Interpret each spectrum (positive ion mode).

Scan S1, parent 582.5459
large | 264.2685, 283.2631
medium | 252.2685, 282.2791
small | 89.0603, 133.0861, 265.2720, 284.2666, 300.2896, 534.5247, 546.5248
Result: Formula only (level 4): C36H71NO4, [M+H]+. Observed at 60.2 min.
Annotated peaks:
  252.2685: C17H34N+
  264.2685: C18H34N+
  282.2791: C18H36NO+
  283.2631: C18H35O2+
  534.5247: C35H68NO2+ (CH4O2 lost)
  546.5248: C36H68NO2+ (2 H2O lost)

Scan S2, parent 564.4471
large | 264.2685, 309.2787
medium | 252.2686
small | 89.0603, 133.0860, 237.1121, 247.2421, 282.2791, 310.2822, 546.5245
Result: The ion is C30H62NO8+. Class: Fatty Acyls. Observed at 60.0 min.
Annotated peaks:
  252.2686: C17H34N+
  264.2685: C18H34N+
  282.2791: C18H36NO+
  309.2787: C20H37O2+

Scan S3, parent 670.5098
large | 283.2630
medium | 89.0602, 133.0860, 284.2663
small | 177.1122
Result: Ion C34H72NO11+, likely [M+NH4]+ of C34H68O11; structure open. Observed at 58.8 min.
Structure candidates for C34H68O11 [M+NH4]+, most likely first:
  CCCCCCCCCCCCCCCC(=O)OCCOCCOCCOCCOCCOCCOCCOCCOCCO: 0.58
  something else: 0.42
Annotated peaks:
  89.0602: C4H9O2+
  133.0860: C6H13O3+
  283.2630: C18H35O2+

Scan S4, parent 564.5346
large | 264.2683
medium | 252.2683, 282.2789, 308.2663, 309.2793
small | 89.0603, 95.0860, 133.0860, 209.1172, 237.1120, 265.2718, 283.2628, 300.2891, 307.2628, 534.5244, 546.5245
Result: Head-group and chain ions give ceramide: Cer 18:1;O2/18:1, C36H69NO3, [M+H]+. Observed at 58.3 min.
Annotated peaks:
  209.1172: C12H17O3+
  252.2683: C17H34N+
  264.2683: C18H34N+
  282.2789: C18H36NO+
  307.2628: C20H35O2+
  309.2793: C20H37O2+
  546.5245: C36H68NO2+ (H2O lost)

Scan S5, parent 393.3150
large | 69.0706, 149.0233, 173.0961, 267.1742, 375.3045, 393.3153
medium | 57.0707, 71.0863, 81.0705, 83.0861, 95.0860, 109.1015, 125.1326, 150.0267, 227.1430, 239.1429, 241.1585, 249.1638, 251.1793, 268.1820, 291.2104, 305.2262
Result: The ion is C28H41O+. Class: Steroids and steroid derivatives. Observed at 58.7 min.
Annotated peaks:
  57.0707: C4H9+
  69.0706: C5H9+
  71.0863: C5H11+
  81.0705: C6H9+
  83.0861: C6H11+
  95.0860: C7H11+
  109.1015: C8H13+
  125.1326: C9H17+
  173.0961: C12H13O+
  227.1430: C16H19O+
  239.1429: C17H19O+
  241.1585: C17H21O+
  249.1638: C19H21+
  251.1793: C19H23+
  267.1742: C19H23O+
  268.1820: C19H24O+•
  291.2104: C22H27+
  305.2262: C23H29+ (C5H12O lost)
  375.3045: C28H39+ (H2O lost)
  393.3153: precursor

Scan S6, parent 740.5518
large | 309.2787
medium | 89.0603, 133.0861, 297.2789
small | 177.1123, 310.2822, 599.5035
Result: Ion C38H78NO12+, likely [M+NH4]+ of C38H74O12; structure open. Observed at 59.7 min.
Structure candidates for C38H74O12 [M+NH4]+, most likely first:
  CCCCCCCCC=CCCCCCCCC(=O)OCCOCCOCCOCCOCCOCCOCCOCCOCCOCCO (in silico): 0.22
  something else: 0.78
Annotated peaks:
  89.0603: C4H9O2+
  133.0861: C6H13O3+
  297.2789: C19H37O2+
  309.2787: C20H37O2+

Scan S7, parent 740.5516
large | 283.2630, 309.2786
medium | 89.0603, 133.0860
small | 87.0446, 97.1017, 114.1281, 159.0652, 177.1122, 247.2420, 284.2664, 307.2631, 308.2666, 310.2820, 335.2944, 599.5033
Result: Ion C38H78NO12+, likely [M+NH4]+ of C38H74O12; structure open. Class: Fatty Acyls. Observed at 58.8 min.
Structure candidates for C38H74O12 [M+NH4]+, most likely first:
  CCCCCCCCC=CCCCCCCCC(=O)OCCOCCOCCOCCOCCOCCOCCOCCOCCOCCO (in silico): 0.22
  something else: 0.78
Annotated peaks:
  89.0603: C4H9O2+
  133.0860: C6H13O3+
  159.0652: C7H11O4+
  177.1122: C8H17O4+
  283.2630: C18H35O2+
  309.2786: C20H37O2+

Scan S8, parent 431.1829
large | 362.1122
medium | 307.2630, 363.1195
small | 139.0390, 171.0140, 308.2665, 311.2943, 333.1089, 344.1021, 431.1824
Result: Ion C25H28NaO5+, likely [M+Na]+ of C25H28O5; structure open. Observed at 59.2 min.
Structure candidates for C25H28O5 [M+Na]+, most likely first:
  Emericellin, CC(C)=CCOc1c(C)cc2oc3c(CC=C(C)C)ccc(O)c3c(=O)c2c1CO: 0.10
  Tenellone D, CC(C)=CCOc1cc(C)cc(C(=O)c2c(CC=C(C)C)ccc(O)c2C=O)c1O: 0.10
  Tenellone M, CC(C)=CCOc1cc(C)c2c(c1O)C(=O)c1c(CC=C(C)C)ccc(O)c1CO2: 0.07
  Isoemericellin, CC(C)=CCOc1c(C)cc2oc3ccc(CC=C(C)C)c(O)c3c(=O)c2c1CO: 0.07
  CC(C)=CCC12CC=C(C)COc3cccc(CO)c3C(O)=C(C(=O)C=C1C)C2=O: 0.03
  something else: 0.63
Annotated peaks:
  362.1122: C20H19NaO5+•
  431.1824: precursor

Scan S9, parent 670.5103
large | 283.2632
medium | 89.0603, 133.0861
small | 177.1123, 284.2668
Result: Ion C34H72NO11+, likely [M+NH4]+ of C34H68O11; structure open. Class: Fatty Acyls. Observed at 59.7 min.
Structure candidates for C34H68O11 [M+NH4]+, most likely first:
  CCCCCCCCCCCCCCCC(=O)OCCOCCOCCOCCOCCOCCOCCOCCOCCO: 0.57
  something else: 0.43
Annotated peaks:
  89.0603: C4H9O2+
  133.0861: C6H13O3+
  283.2632: C18H35O2+

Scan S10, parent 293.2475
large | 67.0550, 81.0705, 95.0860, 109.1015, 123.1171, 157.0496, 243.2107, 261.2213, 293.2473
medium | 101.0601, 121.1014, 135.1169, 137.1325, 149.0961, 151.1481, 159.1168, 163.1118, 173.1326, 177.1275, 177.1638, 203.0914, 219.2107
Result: The ion is C19H33O2+. Observed at 58.2 min.
Annotated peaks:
  67.0550: C5H7+
  81.0705: C6H9+
  95.0860: C7H11+
  101.0601: C5H9O2+
  109.1015: C8H13+
  121.1014: C9H13+
  123.1171: C9H15+
  135.1169: C10H15+
  137.1325: C10H17+
  149.0961: C10H13O+
  151.1481: C11H19+
  159.1168: C12H15+
  163.1118: C11H15O+
  177.1275: C12H17O+
  177.1638: C13H21+
  219.2107: C16H27+ (C3H6O2 lost)
  243.2107: C18H27+ (CH6O2 lost)
  261.2213: C18H29O+ (CH4O lost)
  293.2473: precursor

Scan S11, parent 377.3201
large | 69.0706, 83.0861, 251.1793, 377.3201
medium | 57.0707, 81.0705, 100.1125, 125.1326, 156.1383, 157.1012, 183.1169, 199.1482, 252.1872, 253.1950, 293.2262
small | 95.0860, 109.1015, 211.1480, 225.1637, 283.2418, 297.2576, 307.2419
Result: The ion is C28H41+. Class: Steroids and steroid derivatives. Observed at 58.3 min.
Annotated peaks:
  57.0707: C4H9+
  69.0706: C5H9+
  81.0705: C6H9+
  83.0861: C6H11+
  95.0860: C7H11+
  109.1015: C8H13+
  125.1326: C9H17+
  157.1012: C12H13+
  183.1169: C14H15+
  199.1482: C15H19+
  211.1480: C16H19+
  225.1637: C17H21+
  251.1793: C19H23+
  252.1872: C19H24+•
  253.1950: C19H25+
  283.2418: C21H31+ (C7H10 lost)
  293.2262: C22H29+ (C6H12 lost)
  297.2576: C22H33+ (C6H8 lost)
  307.2419: C23H31+ (C5H10 lost)
  377.3201: precursor

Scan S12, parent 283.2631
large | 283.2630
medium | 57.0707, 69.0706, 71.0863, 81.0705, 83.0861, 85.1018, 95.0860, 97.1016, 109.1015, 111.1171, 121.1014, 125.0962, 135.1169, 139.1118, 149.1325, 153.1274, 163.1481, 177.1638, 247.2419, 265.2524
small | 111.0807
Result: The ion is C18H35O2+. May be an in-source fragment. Observed at 59.8 min.
Annotated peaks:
  57.0707: C4H9+
  69.0706: C5H9+
  71.0863: C5H11+
  81.0705: C6H9+
  83.0861: C6H11+
  85.1018: C6H13+
  95.0860: C7H11+
  97.1016: C7H13+
  109.1015: C8H13+
  111.0807: C7H11O+
  111.1171: C8H15+
  121.1014: C9H13+
  125.0962: C8H13O+
  135.1169: C10H15+
  139.1118: C9H15O+
  149.1325: C11H17+
  153.1274: C10H17O+
  247.2419: C18H31+ (2 H2O lost)
  265.2524: C18H33O+ (H2O lost)
  283.2630: precursor

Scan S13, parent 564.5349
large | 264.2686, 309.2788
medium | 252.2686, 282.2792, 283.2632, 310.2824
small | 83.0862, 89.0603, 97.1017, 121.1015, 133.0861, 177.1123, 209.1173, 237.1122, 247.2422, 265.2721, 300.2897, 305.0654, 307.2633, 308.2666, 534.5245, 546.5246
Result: [M+H]+ of Cer 18:1;O2/18:1, C36H69NO3 (rule-based lipid annotation). Double-bond positions are not determined. Observed at 59.5 min.
Annotated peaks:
  252.2686: C17H34N+
  264.2686: C18H34N+
  282.2792: C18H36NO+
  283.2632: C18H35O2+
  309.2788: C20H37O2+
  546.5246: C36H68NO2+ (H2O lost)

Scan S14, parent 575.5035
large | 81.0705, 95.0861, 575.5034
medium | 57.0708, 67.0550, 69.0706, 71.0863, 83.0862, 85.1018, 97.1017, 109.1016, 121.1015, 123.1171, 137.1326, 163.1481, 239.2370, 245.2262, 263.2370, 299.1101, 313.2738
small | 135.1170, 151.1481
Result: The ion is C37H67O4+. Class: Glycerolipids. Observed at 61.3 min.
Annotated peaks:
  57.0708: C4H9+
  67.0550: C5H7+
  69.0706: C5H9+
  71.0863: C5H11+
  81.0705: C6H9+
  83.0862: C6H11+
  85.1018: C6H13+
  95.0861: C7H11+
  97.1017: C7H13+
  109.1016: C8H13+
  121.1015: C9H13+
  123.1171: C9H15+
  135.1170: C10H15+
  137.1326: C10H17+
  151.1481: C11H19+
  163.1481: C12H19+
  239.2370: C16H31O+
  245.2262: C18H29+
  263.2370: C18H31O+
  313.2738: C19H37O3+
  575.5034: precursor

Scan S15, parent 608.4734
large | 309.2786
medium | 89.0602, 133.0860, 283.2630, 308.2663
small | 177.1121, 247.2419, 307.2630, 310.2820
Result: Ion C32H66NO9+, likely [M+NH4]+ of C32H62O9; structure open. Observed at 58.8 min.
Structure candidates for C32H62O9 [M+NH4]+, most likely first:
  CCCCCCCCC=CCCCCCCCC(=O)OCCOCCOCCOCCOCCOCCOCCO (in silico): 0.19
  something else: 0.81
Annotated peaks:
  283.2630: C18H35O2+
  307.2630: C20H35O2+
  309.2786: C20H37O2+

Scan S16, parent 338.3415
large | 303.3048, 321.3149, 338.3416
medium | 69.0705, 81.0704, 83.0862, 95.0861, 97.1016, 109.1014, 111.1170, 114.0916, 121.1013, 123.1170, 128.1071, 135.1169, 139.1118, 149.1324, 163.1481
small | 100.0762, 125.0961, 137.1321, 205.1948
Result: C22H43NO, seen as [M+H]+: FA 22:1 amide. Double-bond position and branching are not determined. Observed at 64.7 min.
Annotated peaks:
  69.0705: C5H9+
  81.0704: C6H9+
  83.0862: C6H11+
  95.0861: C7H11+
  97.1016: C7H13+
  100.0762: C5H10NO+
  109.1014: C8H13+
  111.1170: C8H15+
  114.0916: C6H12NO+
  121.1013: C9H13+
  123.1170: C9H15+
  125.0961: C8H13O+
  128.1071: C7H14NO+
  135.1169: C10H15+
  137.1321: C10H17+
  139.1118: C9H15O+
  149.1324: C11H17+
  163.1481: C12H19+
  303.3048: C22H39+ (H2O + NH3 lost)
  321.3149: C22H41O+ (NH3 lost)
  338.3416: precursor

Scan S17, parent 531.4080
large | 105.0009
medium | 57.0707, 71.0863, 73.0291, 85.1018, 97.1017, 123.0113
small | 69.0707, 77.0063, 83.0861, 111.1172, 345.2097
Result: Level 3: C30H58O5S | [M+H]+ | CCCCCCCCCCCCOC(=O)CCSCCC(=O)OCCCCCCC(O)CCCCC or isomer The spectrum does not place double bonds or branches. Observed at 62.4 min.
Annotated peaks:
  71.0863: C5H11+
  73.0291: C3H5O2+
  77.0063: C2H5OS+
  83.0861: C6H11+
  85.1018: C6H13+
  97.1017: C7H13+
  105.0009: C3H5O2S+
  111.1172: C8H15+
  123.0113: C3H7O3S+
  345.2097: C18H33O4S+

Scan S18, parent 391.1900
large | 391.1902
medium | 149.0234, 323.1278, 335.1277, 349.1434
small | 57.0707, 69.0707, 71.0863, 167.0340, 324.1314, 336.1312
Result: Ion formula probably C25H27O4+. Observed at 59.1 min.
Annotated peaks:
  57.0707: C4H9+
  69.0707: C5H9+
  71.0863: C5H11+
  149.0234: C8H5O3+
  167.0340: C8H7O4+
  323.1278: C20H19O4+ (C5H8 lost)
  335.1277: C21H19O4+ (C4H8 lost)
  349.1434: C22H21O4+ (C3H6 lost)
  391.1902: precursor

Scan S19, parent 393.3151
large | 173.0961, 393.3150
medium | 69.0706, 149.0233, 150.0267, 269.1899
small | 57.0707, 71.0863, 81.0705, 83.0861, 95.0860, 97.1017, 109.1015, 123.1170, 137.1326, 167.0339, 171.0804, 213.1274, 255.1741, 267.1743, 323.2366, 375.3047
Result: Ion formula probably C28H41O+. Observed at 58.1 min.
Annotated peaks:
  57.0707: C4H9+
  69.0706: C5H9+
  71.0863: C5H11+
  83.0861: C6H11+
  95.0860: C7H11+
  109.1015: C8H13+
  123.1170: C9H15+
  137.1326: C10H17+
  171.0804: C12H11O+
  173.0961: C12H13O+
  213.1274: C15H17O+
  255.1741: C18H23O+
  267.1743: C19H23O+
  269.1899: C19H25O+
  323.2366: C23H31O+ (C5H10 lost)
  375.3047: C28H39+ (H2O lost)
  393.3150: precursor

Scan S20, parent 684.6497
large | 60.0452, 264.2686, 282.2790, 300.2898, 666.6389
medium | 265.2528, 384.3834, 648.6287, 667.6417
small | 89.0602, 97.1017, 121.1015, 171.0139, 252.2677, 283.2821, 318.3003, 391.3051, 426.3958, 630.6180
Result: Ion C42H86NO5+, likely [M+H]+ of C42H85NO5; structure open. Observed at 65.1 min.
Annotated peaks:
  60.0452: C2H6NO+
  264.2686: C18H34N+
  265.2528: C18H33O+
  282.2790: C18H36NO+
  300.2898: C18H38NO2+
  318.3003: C18H40NO3+
  384.3834: C24H50NO2+
  426.3958: C26H52NO3+
  630.6180: C42H80NO2+ (3 H2O lost)
  648.6287: C42H82NO3+ (2 H2O lost)
  666.6389: C42H84NO4+ (H2O lost)

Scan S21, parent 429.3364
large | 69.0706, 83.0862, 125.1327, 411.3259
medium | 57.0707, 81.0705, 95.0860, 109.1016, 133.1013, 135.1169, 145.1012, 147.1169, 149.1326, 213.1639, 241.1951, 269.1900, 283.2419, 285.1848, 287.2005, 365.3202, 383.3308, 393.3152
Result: The ion is C28H45O3+. Observed at 58.1 min.
Structure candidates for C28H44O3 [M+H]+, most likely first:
  Ergosterol peroxide, CC(C)C(C)C=CC(C)C1CCC2C1(C)CCC1C23C=CC2(CC(O)CCC12C)OO3: 0.06
  3beta,5alpha-dihydroxyergosta-7,22-dien-6-one, CC(C)C(C)C=CC(C)C1CCC2C3=CC(=O)C4(O)CC(O)CCC4(C)C3CCC21C: 0.05
  something else: 0.89
Annotated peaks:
  57.0707: C4H9+
  69.0706: C5H9+
  81.0705: C6H9+
  83.0862: C6H11+
  95.0860: C7H11+
  109.1016: C8H13+
  125.1327: C9H17+
  133.1013: C10H13+
  135.1169: C10H15+
  145.1012: C11H13+
  147.1169: C11H15+
  149.1326: C11H17+
  213.1639: C16H21+
  241.1951: C18H25+
  269.1900: C19H25O+
  283.2419: C21H31+
  285.1848: C19H25O2+
  287.2005: C19H27O2+
  365.3202: C27H41+ (CH2O2 + H2O lost)
  383.3308: C27H43O+ (CH2O2 lost)
  393.3152: C28H41O+ (2 H2O lost)
  411.3259: C28H43O2+ (H2O lost)

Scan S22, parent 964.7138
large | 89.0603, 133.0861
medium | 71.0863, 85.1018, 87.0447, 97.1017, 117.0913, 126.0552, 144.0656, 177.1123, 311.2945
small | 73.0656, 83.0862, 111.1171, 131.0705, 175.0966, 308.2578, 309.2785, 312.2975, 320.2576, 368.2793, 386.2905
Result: Ion C48H102NO17+, likely [M+NH4]+ of C48H98O17; structure open. Observed at 60.7 min.
Structure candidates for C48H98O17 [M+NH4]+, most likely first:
  CCCCCCCCCCCCCCCCOCCOCCOCCOCCOCCOCCOCCOCCOCCOCCOCCOCCOCCOCCOCCOCCO: 0.30
  something else: 0.70
Annotated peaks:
  71.0863: C5H11+
  73.0656: C4H9O+
  83.0862: C6H11+
  85.1018: C6H13+
  87.0447: C4H7O2+
  89.0603: C4H9O2+
  97.1017: C7H13+
  111.1171: C8H15+
  117.0913: C6H13O2+
  131.0705: C6H11O3+
  133.0861: C6H13O3+
  177.1123: C8H17O4+
  311.2945: C20H39O2+
  368.2793: C21H38NO4+
  386.2905: C21H40NO5+

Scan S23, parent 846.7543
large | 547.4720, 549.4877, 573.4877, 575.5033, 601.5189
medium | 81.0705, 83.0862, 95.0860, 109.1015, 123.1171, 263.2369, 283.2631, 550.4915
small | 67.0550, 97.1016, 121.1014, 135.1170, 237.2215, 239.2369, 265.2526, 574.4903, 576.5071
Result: Level 3: TG 50:3 | C53H96O6 | [M+NH4]+. Only the total of carbons and double bonds is known. Observed at 59.2 min.
Annotated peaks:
  67.0550: C5H7+
  81.0705: C6H9+
  83.0862: C6H11+
  95.0860: C7H11+
  97.1016: C7H13+
  109.1015: C8H13+
  121.1014: C9H13+
  123.1171: C9H15+
  135.1170: C10H15+
  237.2215: C16H29O+
  239.2369: C16H31O+
  263.2369: C18H31O+
  265.2526: C18H33O+
  283.2631: C18H35O2+
  547.4720: C35H63O4+
  549.4877: C35H65O4+
  573.4877: C37H65O4+
  575.5033: C37H67O4+
  601.5189: C39H69O4+

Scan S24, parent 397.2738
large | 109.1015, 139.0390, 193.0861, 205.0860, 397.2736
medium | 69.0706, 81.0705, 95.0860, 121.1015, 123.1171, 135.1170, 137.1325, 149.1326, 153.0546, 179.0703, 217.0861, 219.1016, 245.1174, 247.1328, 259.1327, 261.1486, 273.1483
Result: The ion is C26H37O3+. Observed at 60.7 min.
Annotated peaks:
  69.0706: C5H9+
  81.0705: C6H9+
  95.0860: C7H11+
  109.1015: C8H13+
  121.1015: C9H13+
  123.1171: C9H15+
  135.1170: C10H15+
  137.1325: C10H17+
  139.0390: C7H7O3+
  149.1326: C11H17+
  153.0546: C8H9O3+
  179.0703: C10H11O3+
  193.0861: C11H13O3+
  205.0860: C12H13O3+
  217.0861: C13H13O3+
  219.1016: C13H15O3+
  245.1174: C15H17O3+
  247.1328: C15H19O3+
  259.1327: C16H19O3+
  261.1486: C16H21O3+
  273.1483: C17H21O3+
  397.2736: precursor

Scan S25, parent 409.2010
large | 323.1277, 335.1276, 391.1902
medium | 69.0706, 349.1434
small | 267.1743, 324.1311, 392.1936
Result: The ion is C25H29O5+. Observed at 59.1 min.
Annotated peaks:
  69.0706: C5H9+
  323.1277: C20H19O4+ (C5H10O lost)
  335.1276: C21H19O4+ (C4H10O lost)
  349.1434: C22H21O4+ (C3H8O lost)
  391.1902: C25H27O4+ (H2O lost)

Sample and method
Organism or sample type: Aspergillus nidulans
MS platform: Q Exactive
Preparation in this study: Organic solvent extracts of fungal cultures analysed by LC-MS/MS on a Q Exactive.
Strain: FGSC A4
Extract: organic solvent extract
Genotype: rpdA knockdown
Title: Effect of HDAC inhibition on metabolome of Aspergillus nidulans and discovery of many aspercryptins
